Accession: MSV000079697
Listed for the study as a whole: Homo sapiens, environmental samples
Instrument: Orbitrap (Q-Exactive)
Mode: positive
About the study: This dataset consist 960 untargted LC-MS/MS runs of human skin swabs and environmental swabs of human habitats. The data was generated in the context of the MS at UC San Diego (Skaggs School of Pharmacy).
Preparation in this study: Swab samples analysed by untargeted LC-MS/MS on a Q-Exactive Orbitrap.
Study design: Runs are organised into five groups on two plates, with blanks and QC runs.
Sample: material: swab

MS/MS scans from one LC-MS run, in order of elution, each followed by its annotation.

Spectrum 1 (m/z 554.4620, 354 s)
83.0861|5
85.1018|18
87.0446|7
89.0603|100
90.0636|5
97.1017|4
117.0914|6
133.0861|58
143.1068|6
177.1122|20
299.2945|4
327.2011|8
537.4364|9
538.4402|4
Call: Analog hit: Polidocanol | CCCCCCCCCCCCOCCOCCOCCOCCOCCOCCOCCOCCOCCO | [M+NH4]+ | delta -46.0055 | -CH2O2. Formula C29H60O8, [M+NH4]+. The scaffold is a hypothesis.
Peak assignments: 83.0861: C6H11+; 85.1018: C6H13+; 87.0446: C4H7O2+; 97.1017: C7H13+; 117.0914: C6H13O2+; 327.2011: C14H31O8+; 537.4364: C29H61O8+ loss of NH3

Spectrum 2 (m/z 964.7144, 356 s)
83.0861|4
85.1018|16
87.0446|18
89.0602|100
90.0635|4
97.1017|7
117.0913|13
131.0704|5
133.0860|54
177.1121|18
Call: Likely formula C48H98O17 ([M+NH4]+, ion C48H102NO17+). Estimated probability 0.96.
Chance of each structure for C48H98O17 [M+NH4]+: CCCCCCCCCCCCCCCCOCCOCCOCCOCCOCCOCCOCCOCCOCCOCCOCCOCCOCCOCCOCCOCCO (0.30); other (0.70)
Peak assignments: 83.0861: C6H11+; 85.1018: C6H13+; 87.0446: C4H7O2+; 89.0602: C4H9O2+; 97.1017: C7H13+; 117.0913: C6H13O2+; 131.0704: C6H11O3+; 177.1121: C8H17O4+

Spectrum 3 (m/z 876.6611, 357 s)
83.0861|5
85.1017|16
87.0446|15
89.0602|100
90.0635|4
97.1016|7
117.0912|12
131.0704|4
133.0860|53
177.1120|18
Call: Likely formula C44H90O15 ([M+NH4]+, ion C44H94NO15+). Likely class: Organooxygen compounds. Estimated probability 0.96.
Chance of each structure for C44H90O15 [M+NH4]+: CCCCCCCCCCCCCCCCOCCOCCOCCOCCOCCOCCOCCOCCOCCOCCOCCOCCOCCOCCO (0.43); other (0.57)
Peak assignments: 83.0861: C6H11+; 85.1017: C6H13+; 87.0446: C4H7O2+; 89.0602: C4H9O2+; 97.1016: C7H13+; 117.0912: C6H13O2+; 131.0704: C6H11O3+; 177.1120: C8H17O4+

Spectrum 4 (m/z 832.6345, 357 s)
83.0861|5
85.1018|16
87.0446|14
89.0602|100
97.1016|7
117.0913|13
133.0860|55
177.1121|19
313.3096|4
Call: Likely formula C42H86O14 ([M+NH4]+, ion C42H90NO14+). Likely class: Organooxygen compounds. Estimated probability 0.96.
Chance of each structure for C42H86O14 [M+NH4]+: CCCCCCCCCCCCCCCCOCCOCCOCCOCCOCCOCCOCCOCCOCCOCCOCCOCCOCCO (0.30); other (0.70)
Peak assignments: 83.0861: C6H11+; 85.1018: C6H13+; 87.0446: C4H7O2+; 89.0602: C4H9O2+; 97.1016: C7H13+; 117.0913: C6H13O2+; 177.1121: C8H17O4+; 313.3096: C20H41O2+

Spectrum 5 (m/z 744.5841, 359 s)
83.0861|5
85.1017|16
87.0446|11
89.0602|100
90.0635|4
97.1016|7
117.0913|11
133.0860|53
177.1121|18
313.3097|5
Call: Likely formula C38H78O12 ([M+NH4]+, ion C38H82NO12+). Likely class: Organooxygen compounds. Estimated probability 0.96.
Chance of each structure for C38H78O12 [M+NH4]+: CCCCCCCCCCCCCCCCOCCOCCOCCOCCOCCOCCOCCOCCOCCOCCOCCO (0.44); other (0.56)
Peak assignments: 83.0861: C6H11+; 85.1017: C6H13+; 87.0446: C4H7O2+; 89.0602: C4H9O2+; 97.1016: C7H13+; 117.0913: C6H13O2+; 177.1121: C8H17O4+; 313.3097: C20H41O2+

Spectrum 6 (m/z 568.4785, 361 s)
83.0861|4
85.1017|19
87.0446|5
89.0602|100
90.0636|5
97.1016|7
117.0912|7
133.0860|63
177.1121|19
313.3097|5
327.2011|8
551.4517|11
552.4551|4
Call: Composition C30H66NO8+; not identified further. Likely class: Organooxygen compounds. Estimated probability 1.00.
Peak assignments: 83.0861: C6H11+; 85.1017: C6H13+; 87.0446: C4H7O2+; 97.1016: C7H13+; 117.0912: C6H13O2+; 327.2011: C14H31O8+; 551.4517: C30H63O8+ loss of NH3

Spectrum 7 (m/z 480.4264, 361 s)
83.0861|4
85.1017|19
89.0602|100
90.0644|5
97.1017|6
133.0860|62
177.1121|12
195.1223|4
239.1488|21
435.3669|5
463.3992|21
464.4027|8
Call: Likely formula C26H54O6 ([M+NH4]+, ion C26H58NO6+). Likely class: Organooxygen compounds. Estimated probability 0.96.
Chance of each structure for C26H54O6 [M+NH4]+: 2-[2-[2-[2-(2-hexadecoxyethoxy)ethoxy]ethoxy]ethoxy]ethanol, CCCCCCCCCCCCCCCCOCCOCCOCCOCCOCCO (0.48); other (0.52)
Peak assignments: 83.0861: C6H11+; 85.1017: C6H13+; 97.1017: C7H13+; 195.1223: C8H19O5+; 239.1488: C10H23O6+; 435.3669: C24H51O6+ loss of C2H7N; 463.3992: C26H55O6+ loss of NH3

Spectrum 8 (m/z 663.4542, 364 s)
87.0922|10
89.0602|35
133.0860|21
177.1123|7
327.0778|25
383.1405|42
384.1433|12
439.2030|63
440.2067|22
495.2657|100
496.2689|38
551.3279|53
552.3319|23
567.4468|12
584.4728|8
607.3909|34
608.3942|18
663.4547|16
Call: Level 3: C42H63O4P | [M+H]+ | Tris(2,4-di-tert-butylphenyl)phosphate or isomer | CC(C)(C)c1ccc(OP(=O)(Oc2ccc(C(C)(C)C)cc2C(C)(C)C)Oc2ccc(C(C)(C)C)cc2C(C)(C)C)c(C(C)(C)C)c1.
Peak assignments: 327.0778: C18H16O4P+; 383.1405: C22H24O4P+; 439.2030: C26H32O4P+; 495.2657: C30H40O4P+; 551.3279: C34H48O4P+; 607.3909: C38H56O4P+ loss of C4H8; 663.4547: C42H64O4P+ (precursor)

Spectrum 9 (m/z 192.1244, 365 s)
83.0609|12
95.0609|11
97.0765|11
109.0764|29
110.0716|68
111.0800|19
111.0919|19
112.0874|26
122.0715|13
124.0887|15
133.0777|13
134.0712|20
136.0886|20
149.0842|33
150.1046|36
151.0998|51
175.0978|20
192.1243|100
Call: Composition C9H14N5+; not identified further. Estimated probability 0.96.
Peak assignments: 83.0609: C4H7N2+; 95.0609: C5H7N2+ loss of C4H7N3; 97.0765: C5H9N2+ loss of C4H5N3; 109.0764: C6H9N2+ loss of C3H5N3; 110.0716: C5H8N3+ loss of C4H6N2; 111.0919: C6H11N2+ loss of C3H3N3; 112.0874: C5H10N3+ loss of C4H4N2; 122.0715: C6H8N3+ loss of C3H6N2; 134.0712: C7H8N3+ loss of C2H6N2; 175.0978: C9H11N4+ loss of NH3; 192.1243: C9H14N5+ (precursor)

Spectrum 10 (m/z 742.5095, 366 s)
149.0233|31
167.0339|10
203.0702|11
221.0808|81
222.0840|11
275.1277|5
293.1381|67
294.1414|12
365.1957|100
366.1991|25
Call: Not annotated.

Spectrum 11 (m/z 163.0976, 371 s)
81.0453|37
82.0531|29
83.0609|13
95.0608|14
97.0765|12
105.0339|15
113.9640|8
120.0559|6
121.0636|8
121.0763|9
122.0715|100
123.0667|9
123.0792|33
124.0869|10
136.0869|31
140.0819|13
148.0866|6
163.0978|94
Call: Composition C8H11N4+; not identified further. Estimated probability 1.00.
Peak assignments: 81.0453: C4H5N2+ loss of C4H6N2; 83.0609: C4H7N2+ loss of C4H4N2; 95.0608: C5H7N2+ loss of C3H4N2; 97.0765: C5H9N2+ loss of C3H2N2; 120.0559: C6H6N3+ loss of C2H5N; 121.0763: C7H9N2+ loss of CH2N2; 122.0715: C6H8N3+ loss of C2H3N; 123.0667: C5H7N4+ loss of C3H4; 123.0792: C6H9N3+•; 124.0869: C6H10N3+ loss of C2HN; 136.0869: C7H10N3+ loss of HCN; 163.0978: C8H11N4+ (precursor)

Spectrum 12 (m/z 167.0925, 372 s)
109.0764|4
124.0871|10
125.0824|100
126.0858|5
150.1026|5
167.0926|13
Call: Composition C7H11N4O+; not identified further. Likely class: Organonitrogen compounds. Estimated probability 0.98.
Peak assignments: 109.0764: C6H9N2+ loss of CH2N2O; 124.0871: C6H10N3+ loss of HNCO; 125.0824: C5H9N4+ loss of C2H2O; 167.0926: C7H11N4O+ (precursor)

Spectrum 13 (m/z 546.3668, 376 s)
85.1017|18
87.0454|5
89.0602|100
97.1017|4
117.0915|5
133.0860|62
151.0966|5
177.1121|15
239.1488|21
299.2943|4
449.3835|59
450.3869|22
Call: Likely formula C25H52O9S ([M+NH4]+, ion C25H56NO9S+). Likely class: Organic sulfuric acids and derivatives. Estimated probability 0.93.
Chance of each structure for C25H52O9S [M+NH4]+: CCCCCCCCCCCCCCCOCCOCCOCCOCCOCCOS(=O)(=O)O (0.47); other (0.53)
Peak assignments: 85.1017: C6H13+; 89.0602: C4H9O2+; 97.1017: C7H13+; 117.0915: C6H13O2+; 151.0966: C6H15O4+; 177.1121: C8H17O4+; 239.1488: C10H23O6+; 299.2943: C19H39O2+; 449.3835: C25H53O6+ loss of H3NO3S

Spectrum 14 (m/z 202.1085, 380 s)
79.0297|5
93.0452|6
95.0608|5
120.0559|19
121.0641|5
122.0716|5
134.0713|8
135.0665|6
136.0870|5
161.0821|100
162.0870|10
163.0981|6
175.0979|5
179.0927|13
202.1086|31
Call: Composition C10H12N5+; not identified further. Estimated probability 0.99.
Peak assignments: 79.0297: C4H3N2+; 93.0452: C5H5N2+; 95.0608: C5H7N2+; 120.0559: C6H6N3+ loss of C4H6N2; 122.0716: C6H8N3+ loss of C4H4N2; 134.0713: C7H8N3+ loss of C3H4N2; 135.0665: C6H7N4+ loss of C4H5N; 136.0870: C7H10N3+ loss of C3H2N2; 161.0821: C8H9N4+ loss of C2H3N; 163.0981: C8H11N4+ loss of C2HN; 175.0979: C9H11N4+ loss of HCN; 202.1086: C10H12N5+ (precursor)

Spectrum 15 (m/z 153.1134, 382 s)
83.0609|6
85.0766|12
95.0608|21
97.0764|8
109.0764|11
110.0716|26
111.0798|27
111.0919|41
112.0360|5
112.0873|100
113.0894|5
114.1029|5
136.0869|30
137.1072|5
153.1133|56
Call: Composition C7H13N4+; not identified further. Estimated probability 1.00.
Peak assignments: 83.0609: C4H7N2+ loss of C3H6N2; 85.0766: C4H9N2+ loss of C3H4N2; 95.0608: C5H7N2+ loss of C2H6N2; 97.0764: C5H9N2+ loss of C2H4N2; 109.0764: C6H9N2+ loss of CH4N2; 110.0716: C5H8N3+ loss of C2H5N; 111.0919: C6H11N2+ loss of CH2N2; 112.0873: C5H10N3+ loss of C2H3N; 114.1029: C5H12N3+ loss of C2HN; 136.0869: C7H10N3+ loss of NH3; 153.1133: C7H13N4+ (precursor)

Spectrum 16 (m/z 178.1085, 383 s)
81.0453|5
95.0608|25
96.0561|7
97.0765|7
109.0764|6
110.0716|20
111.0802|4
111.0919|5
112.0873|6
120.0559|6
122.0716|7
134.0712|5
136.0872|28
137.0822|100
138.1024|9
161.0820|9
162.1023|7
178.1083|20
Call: Composition C8H12N5+; not identified further. Estimated probability 1.00.
Peak assignments: 81.0453: C4H5N2+ loss of C4H7N3; 95.0608: C5H7N2+ loss of C3H5N3; 96.0561: C4H6N3+ loss of C4H6N2; 97.0765: C5H9N2+ loss of C3H3N3; 109.0764: C6H9N2+ loss of C2H3N3; 110.0716: C5H8N3+ loss of C3H4N2; 111.0919: C6H11N2+ loss of C2HN3; 112.0873: C5H10N3+ loss of C3H2N2; 120.0559: C6H6N3+ loss of C2H6N2; 122.0716: C6H8N3+ loss of C2H4N2; 134.0712: C7H8N3+ loss of CH4N2; 136.0872: C7H10N3+ loss of CH2N2; 137.0822: C6H9N4+ loss of C2H3N; 138.1024: C7H12N3+ loss of CN2; 161.0820: C8H9N4+ loss of NH3; 178.1083: C8H12N5+ (precursor)

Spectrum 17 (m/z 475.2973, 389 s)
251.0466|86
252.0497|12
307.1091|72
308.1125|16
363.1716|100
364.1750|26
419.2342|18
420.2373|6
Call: Likely formula C28H43O4P ([M+H]+, ion C28H44O4P+). Likely class: Organic phosphoric acids and derivatives. Estimated probability 0.90.
Chance of each structure for C28H43O4P [M+H]+: bis(2,4-ditert-butylphenyl) hydrogen phosphate, CC(C)(C)c1ccc(OP(=O)(O)Oc2ccc(C(C)(C)C)cc2C(C)(C)C)c(C(C)(C)C)c1 (0.30); bis(2,6-ditert-butylphenyl) hydrogen phosphate, CC(C)(C)c1cccc(C(C)(C)C)c1OP(=O)(O)Oc1c(C(C)(C)C)cccc1C(C)(C)C (0.07); CC(C)(C)CC(C)(C)c1ccc(OP(=O)(O)Oc2ccc(C(C)(C)CC(C)(C)C)cc2)cc1 (0.04); bis(3,5-ditert-butylphenyl) hydrogen phosphate, CC(C)(C)c1cc(OP(=O)(O)Oc2cc(C(C)(C)C)cc(C(C)(C)C)c2)cc(C(C)(C)C)c1 (0.03); other (0.56)
Peak assignments: 251.0466: C12H12O4P+; 307.1091: C16H20O4P+; 363.1716: C20H28O4P+; 419.2342: C24H36O4P+ loss of C4H8

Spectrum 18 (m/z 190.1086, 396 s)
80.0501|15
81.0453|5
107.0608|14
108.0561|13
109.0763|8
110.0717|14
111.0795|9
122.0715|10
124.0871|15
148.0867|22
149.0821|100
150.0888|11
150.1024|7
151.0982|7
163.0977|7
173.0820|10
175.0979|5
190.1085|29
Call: Composition C9H12N5+; not identified further. Estimated probability 0.97.
Peak assignments: 80.0501: C5H6N+; 81.0453: C4H5N2+; 107.0608: C6H7N2+ loss of C3H5N3; 108.0561: C5H6N3+ loss of C4H6N2; 109.0763: C6H9N2+ loss of C3H3N3; 110.0717: C5H8N3+ loss of C4H4N2; 122.0715: C6H8N3+ loss of C3H4N2; 124.0871: C6H10N3+ loss of C3H2N2; 148.0867: C8H10N3+ loss of CH2N2; 149.0821: C7H9N4+ loss of C2H3N; 150.1024: C8H12N3+ loss of CN2; 151.0982: C7H11N4+ loss of C2HN; 163.0977: C8H11N4+ loss of HCN; 173.0820: C9H9N4+ loss of NH3; 190.1085: C9H12N5+ (precursor)

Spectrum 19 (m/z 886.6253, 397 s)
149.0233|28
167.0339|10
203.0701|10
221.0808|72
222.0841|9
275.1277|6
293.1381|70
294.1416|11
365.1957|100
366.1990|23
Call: No annotation.

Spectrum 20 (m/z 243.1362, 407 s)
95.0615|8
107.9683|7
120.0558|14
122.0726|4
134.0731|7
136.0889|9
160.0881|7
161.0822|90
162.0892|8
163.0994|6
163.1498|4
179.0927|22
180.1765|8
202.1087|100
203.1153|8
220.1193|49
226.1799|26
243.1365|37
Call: Composition C12H15N6+; not identified further. Another ion of the same compound would help confirm this. Estimated probability 0.94.
Peak assignments: 120.0558: C6H6N3+; 160.0881: C9H10N3+ loss of C3H5N3; 161.0822: C8H9N4+ loss of C4H6N2; 202.1087: C10H12N5+ loss of C2H3N; 243.1365: C12H15N6+ (precursor)

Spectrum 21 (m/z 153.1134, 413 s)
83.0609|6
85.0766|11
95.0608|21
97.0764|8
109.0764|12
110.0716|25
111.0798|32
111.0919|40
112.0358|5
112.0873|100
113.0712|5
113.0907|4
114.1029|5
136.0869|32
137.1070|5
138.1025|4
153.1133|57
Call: Composition C7H13N4+; not identified further. Estimated probability 1.00.
Peak assignments: 83.0609: C4H7N2+ loss of C3H6N2; 85.0766: C4H9N2+ loss of C3H4N2; 95.0608: C5H7N2+ loss of C2H6N2; 97.0764: C5H9N2+ loss of C2H4N2; 109.0764: C6H9N2+ loss of CH4N2; 110.0716: C5H8N3+ loss of C2H5N; 111.0919: C6H11N2+ loss of CH2N2; 112.0873: C5H10N3+ loss of C2H3N; 114.1029: C5H12N3+ loss of C2HN; 136.0869: C7H10N3+ loss of NH3; 153.1133: C7H13N4+ (precursor)

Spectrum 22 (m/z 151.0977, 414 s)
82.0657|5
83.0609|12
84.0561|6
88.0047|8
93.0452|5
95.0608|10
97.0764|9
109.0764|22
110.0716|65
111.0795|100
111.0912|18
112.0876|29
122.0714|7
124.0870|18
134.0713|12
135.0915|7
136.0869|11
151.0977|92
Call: Composition C7H11N4+; not identified further. Estimated probability 0.99.
Peak assignments: 82.0657: C5H8N+ loss of C2H3N3; 83.0609: C4H7N2+ loss of C3H4N2; 84.0561: C3H6N3+ loss of C4H5N; 93.0452: C5H5N2+ loss of C2H6N2; 95.0608: C5H7N2+ loss of C2H4N2; 97.0764: C5H9N2+ loss of C2H2N2; 109.0764: C6H9N2+ loss of CH2N2; 110.0716: C5H8N3+ loss of C2H3N; 111.0912: C6H11N2+ loss of CN2; 112.0876: C5H10N3+ loss of C2HN; 122.0714: C6H8N3+ loss of CH3N; 124.0870: C6H10N3+ loss of HCN; 134.0713: C7H8N3+ loss of NH3; 151.0977: C7H11N4+ (precursor)

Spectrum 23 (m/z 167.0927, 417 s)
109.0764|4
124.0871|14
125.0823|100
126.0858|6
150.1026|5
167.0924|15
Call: Composition C7H11N4O+; not identified further. Likely class: Organonitrogen compounds. Estimated probability 0.98.
Peak assignments: 109.0764: C6H9N2+ loss of CH2N2O; 124.0871: C6H10N3+ loss of HNCO; 125.0823: C5H9N4+ loss of C2H2O; 167.0924: C7H11N4O+ (precursor)

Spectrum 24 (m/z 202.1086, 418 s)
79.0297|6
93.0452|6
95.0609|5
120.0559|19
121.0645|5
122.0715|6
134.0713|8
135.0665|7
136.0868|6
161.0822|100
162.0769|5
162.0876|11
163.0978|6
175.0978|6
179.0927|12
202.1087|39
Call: Composition C10H12N5+; not identified further. Estimated probability 0.99.
Peak assignments: 79.0297: C4H3N2+; 93.0452: C5H5N2+; 95.0609: C5H7N2+; 120.0559: C6H6N3+ loss of C4H6N2; 122.0715: C6H8N3+ loss of C4H4N2; 134.0713: C7H8N3+ loss of C3H4N2; 135.0665: C6H7N4+ loss of C4H5N; 136.0868: C7H10N3+ loss of C3H2N2; 161.0822: C8H9N4+ loss of C2H3N; 162.0769: C7H8N5+ loss of C3H4; 163.0978: C8H11N4+ loss of C2HN; 175.0978: C9H11N4+ loss of HCN; 202.1087: C10H12N5+ (precursor)

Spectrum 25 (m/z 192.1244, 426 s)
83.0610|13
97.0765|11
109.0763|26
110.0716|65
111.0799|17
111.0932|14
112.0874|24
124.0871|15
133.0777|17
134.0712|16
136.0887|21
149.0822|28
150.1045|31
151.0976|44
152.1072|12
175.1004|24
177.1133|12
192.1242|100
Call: Composition C9H14N5+; not identified further. Estimated probability 0.96.
Peak assignments: 83.0610: C4H7N2+; 97.0765: C5H9N2+ loss of C4H5N3; 109.0763: C6H9N2+ loss of C3H5N3; 110.0716: C5H8N3+ loss of C4H6N2; 112.0874: C5H10N3+ loss of C4H4N2; 124.0871: C6H10N3+ loss of C3H4N2; 134.0712: C7H8N3+ loss of C2H6N2; 149.0822: C7H9N4+ loss of C2H5N; 151.0976: C7H11N4+ loss of C2H3N; 192.1242: C9H14N5+ (precursor)

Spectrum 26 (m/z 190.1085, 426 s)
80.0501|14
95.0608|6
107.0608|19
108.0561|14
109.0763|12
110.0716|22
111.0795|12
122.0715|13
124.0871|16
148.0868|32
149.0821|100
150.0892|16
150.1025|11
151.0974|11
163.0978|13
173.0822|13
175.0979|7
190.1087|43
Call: Composition C9H12N5+; not identified further. Estimated probability 0.97.
Peak assignments: 80.0501: C5H6N+; 95.0608: C5H7N2+ loss of C4H5N3; 107.0608: C6H7N2+ loss of C3H5N3; 108.0561: C5H6N3+ loss of C4H6N2; 109.0763: C6H9N2+ loss of C3H3N3; 110.0716: C5H8N3+ loss of C4H4N2; 122.0715: C6H8N3+ loss of C3H4N2; 124.0871: C6H10N3+ loss of C3H2N2; 148.0868: C8H10N3+ loss of CH2N2; 149.0821: C7H9N4+ loss of C2H3N; 150.0892: C7H10N4+•; 150.1025: C8H12N3+ loss of CN2; 151.0974: C7H11N4+ loss of C2HN; 163.0978: C8H11N4+ loss of HCN; 173.0822: C9H9N4+ loss of NH3; 190.1087: C9H12N5+ (precursor)

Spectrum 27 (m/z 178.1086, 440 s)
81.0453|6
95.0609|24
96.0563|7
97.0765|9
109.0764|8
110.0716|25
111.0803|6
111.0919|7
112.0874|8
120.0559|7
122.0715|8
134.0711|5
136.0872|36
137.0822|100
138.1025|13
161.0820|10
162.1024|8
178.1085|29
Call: Composition C8H12N5+; not identified further. Estimated probability 1.00.
Peak assignments: 81.0453: C4H5N2+ loss of C4H7N3; 95.0609: C5H7N2+ loss of C3H5N3; 96.0563: C4H6N3+ loss of C4H6N2; 97.0765: C5H9N2+ loss of C3H3N3; 109.0764: C6H9N2+ loss of C2H3N3; 110.0716: C5H8N3+ loss of C3H4N2; 111.0919: C6H11N2+ loss of C2HN3; 112.0874: C5H10N3+ loss of C3H2N2; 120.0559: C6H6N3+ loss of C2H6N2; 122.0715: C6H8N3+ loss of C2H4N2; 134.0711: C7H8N3+ loss of CH4N2; 136.0872: C7H10N3+ loss of CH2N2; 137.0822: C6H9N4+ loss of C2H3N; 138.1025: C7H12N3+ loss of CN2; 161.0820: C8H9N4+ loss of NH3; 178.1085: C8H12N5+ (precursor)

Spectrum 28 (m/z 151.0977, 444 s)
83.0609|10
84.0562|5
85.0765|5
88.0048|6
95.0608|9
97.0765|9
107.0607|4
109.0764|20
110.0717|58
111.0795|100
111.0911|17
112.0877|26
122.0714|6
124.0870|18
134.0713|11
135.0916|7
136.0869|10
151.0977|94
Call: Composition C7H11N4+; not identified further. Estimated probability 0.99.
Peak assignments: 83.0609: C4H7N2+ loss of C3H4N2; 84.0562: C3H6N3+ loss of C4H5N; 85.0765: C4H9N2+ loss of C3H2N2; 95.0608: C5H7N2+ loss of C2H4N2; 97.0765: C5H9N2+ loss of C2H2N2; 107.0607: C6H7N2+ loss of CH4N2; 109.0764: C6H9N2+ loss of CH2N2; 110.0717: C5H8N3+ loss of C2H3N; 111.0911: C6H11N2+ loss of CN2; 112.0877: C5H10N3+ loss of C2HN; 122.0714: C6H8N3+ loss of CH3N; 124.0870: C6H10N3+ loss of HCN; 134.0713: C7H8N3+ loss of NH3; 151.0977: C7H11N4+ (precursor)

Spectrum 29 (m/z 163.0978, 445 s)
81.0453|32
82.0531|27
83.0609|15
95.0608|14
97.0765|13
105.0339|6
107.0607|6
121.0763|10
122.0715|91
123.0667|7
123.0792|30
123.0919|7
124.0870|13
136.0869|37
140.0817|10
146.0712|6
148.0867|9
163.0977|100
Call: Composition C8H11N4+; not identified further. Estimated probability 1.00.
Peak assignments: 81.0453: C4H5N2+ loss of C4H6N2; 83.0609: C4H7N2+ loss of C4H4N2; 95.0608: C5H7N2+ loss of C3H4N2; 97.0765: C5H9N2+ loss of C3H2N2; 107.0607: C6H7N2+ loss of C2H4N2; 121.0763: C7H9N2+ loss of CH2N2; 122.0715: C6H8N3+ loss of C2H3N; 123.0667: C5H7N4+ loss of C3H4; 123.0792: C6H9N3+•; 123.0919: C7H11N2+ loss of CN2; 124.0870: C6H10N3+ loss of C2HN; 136.0869: C7H10N3+ loss of HCN; 146.0712: C8H8N3+ loss of NH3; 163.0977: C8H11N4+ (precursor)
